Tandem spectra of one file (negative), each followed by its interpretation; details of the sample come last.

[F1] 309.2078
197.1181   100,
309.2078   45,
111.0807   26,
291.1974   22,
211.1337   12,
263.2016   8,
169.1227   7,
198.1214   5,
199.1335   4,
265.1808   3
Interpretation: Ion formula C18H29O4-; adduct and structure open. Collision energy 27.5.
Peaks:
  309.2078: C18H29O4- (precursor)
  291.1974: C18H27O3- (loss of H2O)
  263.2016: C17H27O2- (loss of CH2O2)
  211.1337: C12H19O3- (loss of C6H10O)
  199.1335: C11H19O3-
  197.1181: C11H17O3-
  169.1227: C10H17O2-
  111.0807: C7H11O-

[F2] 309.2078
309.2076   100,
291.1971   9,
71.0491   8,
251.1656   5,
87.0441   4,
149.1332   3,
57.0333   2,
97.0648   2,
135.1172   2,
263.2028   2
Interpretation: Ion formula C18H29O4-; adduct and structure open. Likely class: Fatty Acyls. Collision energy 27.5.
Peaks:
  309.2076: C18H29O4- (precursor)
  291.1971: C18H27O3- (loss of H2O)
  263.2028: C17H27O2- (loss of CH2O2)
  251.1656: C15H23O3- (loss of C3H6O)
  149.1332: C11H17-
  135.1172: C10H15-

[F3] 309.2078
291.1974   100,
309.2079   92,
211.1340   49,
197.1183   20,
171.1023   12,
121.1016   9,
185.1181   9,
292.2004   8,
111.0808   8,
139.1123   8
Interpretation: Ion formula C18H29O4-; adduct and structure open. Likely class: Fatty Acyls. Collision energy 27.5.
Peaks:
  309.2079: C18H29O4- (precursor)
  291.1974: C18H27O3- (loss of H2O)
  211.1340: C12H19O3- (loss of C6H10O)
  197.1183: C11H17O3-
  185.1181: C10H17O3-
  171.1023: C9H15O3-
  139.1123: C9H15O-
  121.1016: C9H13-
  111.0808: C7H11O-

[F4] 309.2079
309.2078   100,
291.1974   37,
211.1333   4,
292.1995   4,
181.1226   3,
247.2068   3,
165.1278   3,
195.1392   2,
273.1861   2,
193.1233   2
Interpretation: Ion formula C18H29O4-; adduct and structure open. Likely class: Fatty Acyls. Collision energy 27.5.
Peaks:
  309.2078: C18H29O4- (precursor)
  291.1974: C18H27O3- (loss of H2O)
  273.1861: C18H25O2- (loss of 2 H2O)
  247.2068: C17H27O- (loss of CH2O3)
  211.1333: C12H19O3- (loss of C6H10O)
  195.1392: C12H19O2-
  193.1233: C12H17O2-
  181.1226: C11H17O2-
  165.1278: C11H17O-

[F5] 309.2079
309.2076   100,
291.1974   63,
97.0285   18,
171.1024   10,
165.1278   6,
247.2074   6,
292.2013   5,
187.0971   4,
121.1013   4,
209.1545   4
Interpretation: Ion formula C18H29O4-; adduct and structure open. Collision energy 27.5.
Peaks:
  309.2076: C18H29O4- (precursor)
  291.1974: C18H27O3- (loss of H2O)
  247.2074: C17H27O- (loss of CH2O3)
  209.1545: C13H21O2-
  187.0971: C9H15O4-
  171.1024: C9H15O3-
  165.1278: C11H17O-

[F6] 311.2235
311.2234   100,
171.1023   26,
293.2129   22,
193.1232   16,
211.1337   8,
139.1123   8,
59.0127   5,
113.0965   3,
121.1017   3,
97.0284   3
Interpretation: Ion formula C18H31O4-; adduct and structure open. Likely class: Fatty Acyls. Collision energy 27.5.
Peaks:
  311.2234: C18H31O4- (precursor)
  293.2129: C18H29O3- (loss of H2O)
  211.1337: C12H19O3-
  193.1232: C12H17O2-
  171.1023: C9H15O3-
  139.1123: C9H15O-
  121.1017: C9H13-
  113.0965: C7H13O-

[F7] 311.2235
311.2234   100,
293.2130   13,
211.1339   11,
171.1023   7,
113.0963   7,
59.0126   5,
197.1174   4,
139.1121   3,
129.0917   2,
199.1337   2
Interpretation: Ion formula C18H31O4-; adduct and structure open. Collision energy 27.5.
Peaks:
  311.2234: C18H31O4- (precursor)
  293.2130: C18H29O3- (loss of H2O)
  211.1339: C12H19O3-
  199.1337: C11H19O3-
  171.1023: C9H15O3-
  139.1121: C9H15O-
  129.0917: C7H13O2-
  113.0963: C7H13O-

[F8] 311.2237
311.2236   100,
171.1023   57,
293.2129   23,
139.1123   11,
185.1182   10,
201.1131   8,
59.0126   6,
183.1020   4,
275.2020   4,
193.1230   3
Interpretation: Ion formula C18H31O4-; adduct and structure open. Collision energy 27.5.
Peaks:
  311.2236: C18H31O4- (precursor)
  293.2129: C18H29O3- (loss of H2O)
  275.2020: C18H27O2- (loss of 2 H2O)
  201.1131: C10H17O4-
  193.1230: C12H17O2-
  185.1182: C10H17O3-
  183.1020: C10H15O3-
  171.1023: C9H15O3-
  139.1123: C9H15O-

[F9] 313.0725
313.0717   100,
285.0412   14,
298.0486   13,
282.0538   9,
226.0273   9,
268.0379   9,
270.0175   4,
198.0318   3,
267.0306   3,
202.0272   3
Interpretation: Ion formula C17H13O6-; adduct and structure open. Collision energy 27.5.
Peaks:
  313.0717: C17H13O6- (precursor)
  298.0486: C16H10O6-•
  285.0412: C15H9O6- (loss of C2H4)
  282.0538: C16H10O5-•
  268.0379: C15H8O5-•
  202.0272: C11H6O4-•

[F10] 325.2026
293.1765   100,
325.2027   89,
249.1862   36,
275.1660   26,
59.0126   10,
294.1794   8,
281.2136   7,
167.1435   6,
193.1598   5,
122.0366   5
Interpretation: Ion formula C18H29O5-; adduct and structure open. Collision energy 27.5.
Peaks:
  325.2027: C18H29O5- (precursor)
  293.1765: C17H25O4- (loss of CH4O)
  275.1660: C17H23O3- (loss of CH6O2)
  249.1862: C16H25O2- (loss of C2H4O3)
  193.1598: C13H21O-
  167.1435: C11H19O-

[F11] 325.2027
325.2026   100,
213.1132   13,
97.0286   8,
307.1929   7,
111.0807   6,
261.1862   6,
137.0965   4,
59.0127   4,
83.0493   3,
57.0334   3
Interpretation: Ion formula C18H29O5-; adduct and structure open. Collision energy 27.5.
Peaks:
  325.2026: C18H29O5- (precursor)
  307.1929: C18H27O4- (loss of H2O)
  261.1862: C17H25O2- (loss of CH2O2 + H2O)
  213.1132: C11H17O4-
  137.0965: C9H13O-
  111.0807: C7H11O-
  97.0286: C5H5O2-
  83.0493: C5H7O-

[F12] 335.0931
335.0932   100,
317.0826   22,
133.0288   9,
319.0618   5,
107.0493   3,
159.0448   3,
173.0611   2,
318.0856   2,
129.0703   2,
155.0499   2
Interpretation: Ion formula C20H15O5-; adduct and structure open. Collision energy 27.5.
Peaks:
  335.0932: C20H15O5- (precursor)
  319.0618: C19H11O5- (loss of CH4)
  317.0826: C20H13O4- (loss of H2O)
  173.0611: C11H9O2-
  159.0448: C10H7O2-
  155.0499: C11H7O-
  133.0288: C8H5O2-
  129.0703: C10H9-

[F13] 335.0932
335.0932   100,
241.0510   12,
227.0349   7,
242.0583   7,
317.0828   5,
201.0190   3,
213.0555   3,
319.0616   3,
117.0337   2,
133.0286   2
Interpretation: Ion formula C20H15O5-; adduct and structure open. Collision energy 27.5.
Peaks:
  335.0932: C20H15O5- (precursor)
  319.0616: C19H11O5- (loss of CH4)
  317.0828: C20H13O4- (loss of H2O)
  242.0583: C14H10O4-•
  241.0510: C14H9O4- (loss of C6H6O)
  227.0349: C13H7O4-
  213.0555: C13H9O3-

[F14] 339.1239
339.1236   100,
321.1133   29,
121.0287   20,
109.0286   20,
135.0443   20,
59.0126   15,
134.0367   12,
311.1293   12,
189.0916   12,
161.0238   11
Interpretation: Ion formula C20H19O5-; adduct and structure open. Collision energy 27.5.
Peaks:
  339.1236: C20H19O5- (precursor)
  321.1133: C20H17O4- (loss of H2O)
  311.1293: C19H19O4- (loss of CO)
  189.0916: C12H13O2-
  161.0238: C9H5O3-
  135.0443: C8H7O2-
  134.0367: C8H6O2-•
  121.0287: C7H5O2-
  109.0286: C6H5O2-

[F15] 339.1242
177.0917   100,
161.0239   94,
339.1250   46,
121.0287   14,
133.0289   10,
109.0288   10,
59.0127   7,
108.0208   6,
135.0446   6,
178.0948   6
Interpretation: Ion formula C20H19O5-; adduct and structure open. Collision energy 27.5.
Peaks:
  339.1250: C20H19O5- (precursor)
  177.0917: C11H13O2-
  161.0239: C9H5O3-
  135.0446: C8H7O2-
  133.0289: C8H5O2-
  121.0287: C7H5O2-
  109.0288: C6H5O2-

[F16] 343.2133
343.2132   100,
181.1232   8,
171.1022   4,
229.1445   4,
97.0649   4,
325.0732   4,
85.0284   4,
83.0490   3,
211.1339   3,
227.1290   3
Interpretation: Ion formula C18H31O6-; adduct and structure open. Collision energy 27.5.
Peaks:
  343.2132: C18H31O6- (precursor)
  229.1445: C12H21O4-
  227.1290: C12H19O4-
  211.1339: C12H19O3-
  181.1232: C11H17O2-
  171.1022: C9H15O3-

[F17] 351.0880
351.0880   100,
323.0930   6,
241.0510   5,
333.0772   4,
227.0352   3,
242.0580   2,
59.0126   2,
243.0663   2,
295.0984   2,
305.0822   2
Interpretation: Ion formula C20H15O6-; adduct and structure open. Collision energy 27.5.
Peaks:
  351.0880: C20H15O6- (precursor)
  333.0772: C20H13O5- (loss of H2O)
  323.0930: C19H15O5- (loss of CO)
  305.0822: C19H13O4- (loss of CH2O2)
  295.0984: C18H15O4- (loss of C2O2)
  243.0663: C14H11O4-
  242.0580: C14H10O4-•
  241.0510: C14H9O4-
  227.0352: C13H7O4-

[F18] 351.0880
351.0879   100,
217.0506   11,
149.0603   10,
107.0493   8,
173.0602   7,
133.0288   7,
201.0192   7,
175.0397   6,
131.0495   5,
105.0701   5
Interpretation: Ion formula C20H15O6-; adduct and structure open. Collision energy 27.5.
Peaks:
  351.0879: C20H15O6- (precursor)
  217.0506: C12H9O4-
  175.0397: C10H7O3-
  173.0602: C11H9O2-
  149.0603: C9H9O2-
  133.0288: C8H5O2-
  131.0495: C9H7O-

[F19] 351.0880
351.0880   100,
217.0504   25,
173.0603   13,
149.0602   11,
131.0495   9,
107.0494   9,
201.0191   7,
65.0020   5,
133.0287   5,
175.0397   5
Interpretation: Ion formula C20H15O6-; adduct and structure open. Collision energy 27.5.
Peaks:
  351.0880: C20H15O6- (precursor)
  217.0504: C12H9O4-
  175.0397: C10H7O3-
  173.0603: C11H9O2-
  149.0602: C9H9O2-
  133.0287: C8H5O2-
  131.0495: C9H7O-
  107.0494: C7H7O-

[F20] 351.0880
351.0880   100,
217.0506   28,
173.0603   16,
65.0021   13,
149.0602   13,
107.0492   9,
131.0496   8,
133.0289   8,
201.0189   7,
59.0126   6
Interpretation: Ion formula C20H15O6-; adduct and structure open. Collision energy 27.5.
Peaks:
  351.0880: C20H15O6- (precursor)
  217.0506: C12H9O4-
  173.0603: C11H9O2-
  149.0602: C9H9O2-
  133.0289: C8H5O2-
  131.0496: C9H7O-

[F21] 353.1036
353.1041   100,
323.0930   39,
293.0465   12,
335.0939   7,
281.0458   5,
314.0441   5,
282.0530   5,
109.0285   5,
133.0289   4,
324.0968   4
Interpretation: Ion formula C20H17O6-; adduct and structure open. Collision energy 27.5.
Peaks:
  353.1041: C20H17O6- (precursor)
  335.0939: C20H15O5- (loss of H2O)
  323.0930: C19H15O5- (loss of CH2O)
  293.0465: C17H9O5- (loss of C3H8O)
  282.0530: C16H10O5-•
  281.0458: C16H9O5- (loss of C4H8O)
  133.0289: C8H5O2-

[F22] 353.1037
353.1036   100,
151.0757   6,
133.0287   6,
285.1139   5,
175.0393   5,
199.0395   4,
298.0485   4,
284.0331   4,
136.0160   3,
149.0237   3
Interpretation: Ion formula C20H17O6-; adduct and structure open. Collision energy 27.5.
Peaks:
  353.1036: C20H17O6- (precursor)
  298.0485: C16H10O6-•
  284.0331: C15H8O6-•
  199.0395: C12H7O3-
  175.0393: C10H7O3-
  151.0757: C9H11O2-
  149.0237: C8H5O3-
  136.0160: C7H4O3-•
  133.0287: C8H5O2-

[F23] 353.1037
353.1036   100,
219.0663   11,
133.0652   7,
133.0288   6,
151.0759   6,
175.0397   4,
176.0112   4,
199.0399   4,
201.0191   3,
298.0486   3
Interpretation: Ion formula C20H17O6-; adduct and structure open. Collision energy 27.5.
Peaks:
  353.1036: C20H17O6- (precursor)
  298.0486: C16H10O6-•
  219.0663: C12H11O4-
  199.0399: C12H7O3-
  175.0397: C10H7O3-
  151.0759: C9H11O2-
  133.0652: C9H9O-
  133.0288: C8H5O2-

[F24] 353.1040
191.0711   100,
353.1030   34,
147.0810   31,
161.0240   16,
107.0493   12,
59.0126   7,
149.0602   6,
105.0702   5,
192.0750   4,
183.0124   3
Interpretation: Ion formula C20H17O6-; adduct and structure open. Collision energy 27.5.
Peaks:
  353.1030: C20H17O6- (precursor)
  191.0711: C11H11O3-
  161.0240: C9H5O3-
  149.0602: C9H9O2-
  147.0810: C10H11O-
  105.0702: C8H9-

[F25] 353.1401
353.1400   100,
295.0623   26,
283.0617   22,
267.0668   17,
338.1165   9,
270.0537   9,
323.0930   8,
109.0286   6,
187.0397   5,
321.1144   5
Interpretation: Ion C21H21O5-, likely [M-H]- of C21H22O5; structure open. Collision energy 27.5.
Chance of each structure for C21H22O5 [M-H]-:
  Edudiol, COc1c(CC=C(C)C)c(O)cc2c1C1Oc3cc(O)ccc3C1CO2, p=0.08
  Glycybenzofuran, COc1c(CC=C(C)C)c(O)cc(O)c1-c1oc2cc(O)ccc2c1C, p=0.06
  other, p=0.86
Peaks:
  353.1400: C21H21O5- (precursor)
  338.1165: C20H18O5-•
  323.0930: C19H15O5- (loss of C2H6)
  321.1144: C20H17O4- (loss of CH4O)
  295.0623: C17H11O5- (loss of C4H10)
  283.0617: C16H11O5- (loss of C5H10)
  270.0537: C15H10O5-•
  267.0668: C16H11O4- (loss of C5H10O)
  187.0397: C11H7O3-
  109.0286: C6H5O2-

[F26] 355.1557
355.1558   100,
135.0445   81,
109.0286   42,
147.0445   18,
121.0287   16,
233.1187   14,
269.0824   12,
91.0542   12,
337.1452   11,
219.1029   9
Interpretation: Ion C21H23O5-, likely [M-H]- of C21H24O5; structure open. Collision energy 27.5.
Chance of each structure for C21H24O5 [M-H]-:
  Glyasperin C, COc1c(CC=C(C)C)c(O)cc2c1CC(c1ccc(O)cc1O)CO2, p=0.17
  Licorisoflavan I, COc1c2c(cc3c1CCC(C)(C)O3)OCC(c1ccc(O)cc1O)C2, p=0.03
  other, p=0.80
Peaks:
  355.1558: C21H23O5- (precursor)
  337.1452: C21H21O4- (loss of H2O)
  269.0824: C16H13O4- (loss of C5H10O)
  233.1187: C14H17O3-
  219.1029: C13H15O3-
  147.0445: C9H7O2-
  135.0445: C8H7O2-
  121.0287: C7H5O2-

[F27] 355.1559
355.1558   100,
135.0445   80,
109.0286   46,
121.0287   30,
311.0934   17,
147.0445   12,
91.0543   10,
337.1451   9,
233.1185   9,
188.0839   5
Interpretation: Ion C21H23O5-, likely [M-H]- of C21H24O5; structure open. Collision energy 27.5.
Chance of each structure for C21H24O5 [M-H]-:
  Glyasperin C, COc1c(CC=C(C)C)c(O)cc2c1CC(c1ccc(O)cc1O)CO2, p=0.17
  Licorisoflavan I, COc1c2c(cc3c1CCC(C)(C)O3)OCC(c1ccc(O)cc1O)C2, p=0.03
  other, p=0.80
Peaks:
  355.1558: C21H23O5- (precursor)
  337.1451: C21H21O4- (loss of H2O)
  311.0934: C18H15O5- (loss of C3H8)
  233.1185: C14H17O3-
  147.0445: C9H7O2-
  135.0445: C8H7O2-
  121.0287: C7H5O2-
  109.0286: C6H5O2-

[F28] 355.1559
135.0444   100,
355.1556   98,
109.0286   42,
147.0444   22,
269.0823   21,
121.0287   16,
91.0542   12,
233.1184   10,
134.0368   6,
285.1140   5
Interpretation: Ion C21H23O5-, likely [M-H]- of C21H24O5; structure open. Collision energy 27.5.
Chance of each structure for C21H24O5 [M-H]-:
  Glyasperin C, COc1c(CC=C(C)C)c(O)cc2c1CC(c1ccc(O)cc1O)CO2, p=0.17
  Licorisoflavan I, COc1c2c(cc3c1CCC(C)(C)O3)OCC(c1ccc(O)cc1O)C2, p=0.03
  other, p=0.80
Peaks:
  355.1556: C21H23O5- (precursor)
  285.1140: C17H17O4- (loss of C4H6O)
  269.0823: C16H13O4- (loss of C5H10O)
  233.1184: C14H17O3-
  147.0444: C9H7O2-
  135.0444: C8H7O2-
  121.0287: C7H5O2-

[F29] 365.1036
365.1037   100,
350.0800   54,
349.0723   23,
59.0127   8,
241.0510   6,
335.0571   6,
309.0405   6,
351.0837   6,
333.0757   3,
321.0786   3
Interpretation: Ion formula C21H17O6-; adduct and structure open. Collision energy 27.5.
Peaks:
  365.1037: C21H17O6- (precursor)
  350.0800: C20H14O6-•
  349.0723: C20H13O6- (loss of CH4)
  335.0571: C19H11O6- (loss of C2H6)
  309.0405: C17H9O6- (loss of C4H8)
  241.0510: C14H9O4-

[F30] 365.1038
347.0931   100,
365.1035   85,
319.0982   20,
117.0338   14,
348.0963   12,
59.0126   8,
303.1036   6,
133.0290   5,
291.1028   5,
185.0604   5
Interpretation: Best ion formula, uncertain: C21H17O6-. Collision energy 27.5.
Peaks:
  365.1035: C21H17O6- (precursor)
  347.0931: C21H15O5- (loss of H2O)
  319.0982: C20H15O4- (loss of CH2O2)
  303.1036: C20H15O3- (loss of CH2O3)
  291.1028: C19H15O3- (loss of C2H2O3)
  185.0604: C12H9O2-
  133.0290: C8H5O2-
  117.0338: C8H5O-

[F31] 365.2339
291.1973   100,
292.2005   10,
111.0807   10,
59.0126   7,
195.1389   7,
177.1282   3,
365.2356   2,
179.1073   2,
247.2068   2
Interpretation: Ion formula C21H33O5-; adduct and structure open. Likely class: Fatty Acyls. Collision energy 27.5.
Peaks:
  365.2356: C21H33O5- (precursor)
  291.1973: C18H27O3- (loss of C3H6O2)
  195.1389: C12H19O2-
  111.0807: C7H11O-

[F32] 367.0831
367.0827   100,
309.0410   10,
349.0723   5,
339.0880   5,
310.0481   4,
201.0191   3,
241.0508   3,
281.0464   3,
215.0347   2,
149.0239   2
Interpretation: Ion formula C20H15O7-; adduct and structure open. Collision energy 27.5.
Peaks:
  367.0827: C20H15O7- (precursor)
  349.0723: C20H13O6- (loss of H2O)
  339.0880: C19H15O6- (loss of CO)
  310.0481: C17H10O6-•
  309.0410: C17H9O6- (loss of C3H6O)
  281.0464: C16H9O5- (loss of C4H6O2)
  241.0508: C14H9O4-
  215.0347: C12H7O4-
  149.0239: C8H5O3-

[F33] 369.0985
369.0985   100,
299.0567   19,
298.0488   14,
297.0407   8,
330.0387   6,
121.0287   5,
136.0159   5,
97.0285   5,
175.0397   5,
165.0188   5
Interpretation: Ion formula C20H17O7-; adduct and structure open. Collision energy 27.5.
Peaks:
  369.0985: C20H17O7- (precursor)
  299.0567: C16H11O6- (loss of C4H6O)
  298.0488: C16H10O6-•
  297.0407: C16H9O6- (loss of C4H8O)
  175.0397: C10H7O3-
  165.0188: C8H5O4-
  136.0159: C7H4O3-•
  121.0287: C7H5O2-

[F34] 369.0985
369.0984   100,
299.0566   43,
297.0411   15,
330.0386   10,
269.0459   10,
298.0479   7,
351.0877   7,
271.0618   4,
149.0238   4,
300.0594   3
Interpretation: Ion formula C20H17O7-; adduct and structure open. Collision energy 27.5.
Peaks:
  369.0984: C20H17O7- (precursor)
  351.0877: C20H15O6- (loss of H2O)
  299.0566: C16H11O6- (loss of C4H6O)
  298.0479: C16H10O6-•
  297.0411: C16H9O6- (loss of C4H8O)
  271.0618: C15H11O5- (loss of C5H6O2)
  269.0459: C15H9O5-
  149.0238: C8H5O3-

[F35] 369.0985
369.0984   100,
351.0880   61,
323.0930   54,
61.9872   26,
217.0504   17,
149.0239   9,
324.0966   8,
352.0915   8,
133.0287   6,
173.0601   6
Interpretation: Ion formula C20H17O7-; adduct and structure open. Collision energy 27.5.
Peaks:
  369.0984: C20H17O7- (precursor)
  351.0880: C20H15O6- (loss of H2O)
  323.0930: C19H15O5- (loss of CH2O2)
  217.0504: C12H9O4-
  173.0601: C11H9O2-
  149.0239: C8H5O3-
  133.0287: C8H5O2-

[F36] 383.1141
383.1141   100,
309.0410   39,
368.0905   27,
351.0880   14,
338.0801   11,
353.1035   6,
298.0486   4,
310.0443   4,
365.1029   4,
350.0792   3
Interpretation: Ion formula C21H19O7-; adduct and structure open. Likely class: Isoflavonoids. Collision energy 27.5.
Peaks:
  383.1141: C21H19O7- (precursor)
  368.0905: C20H16O7-•
  365.1029: C21H17O6- (loss of H2O)
  353.1035: C20H17O6- (loss of CH2O)
  351.0880: C20H15O6- (loss of CH4O)
  338.0801: C19H14O6-•
  309.0410: C17H9O6- (loss of C4H10O)

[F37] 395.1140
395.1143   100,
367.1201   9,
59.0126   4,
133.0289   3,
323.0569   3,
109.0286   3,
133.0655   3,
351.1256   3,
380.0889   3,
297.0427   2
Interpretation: Ion formula C22H19O7-; adduct and structure open. Collision energy 27.5.
Peaks:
  395.1143: C22H19O7- (precursor)
  367.1201: C21H19O6- (loss of CO)
  323.0569: C18H11O6- (loss of C4H8O)
  133.0655: C9H9O-
  133.0289: C8H5O2-
  109.0286: C6H5O2-

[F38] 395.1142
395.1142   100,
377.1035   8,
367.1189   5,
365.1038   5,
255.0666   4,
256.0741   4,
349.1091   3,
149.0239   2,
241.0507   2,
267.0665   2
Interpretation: Ion formula C22H19O7-; adduct and structure open. Collision energy 27.5.
Peaks:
  395.1142: C22H19O7- (precursor)
  377.1035: C22H17O6- (loss of H2O)
  367.1189: C21H19O6- (loss of CO)
  365.1038: C21H17O6- (loss of CH2O)
  349.1091: C21H17O5- (loss of CH2O2)
  267.0665: C16H11O4-
  256.0741: C15H12O4-•
  255.0666: C15H11O4-
  241.0507: C14H9O4-
  149.0239: C8H5O3-

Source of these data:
Source given for the study: Ormosia hosiei
Acquired on: Q Exactive
Study: Reference metabolome of Ormosia hosiei, several tissues, redundant spectra removed
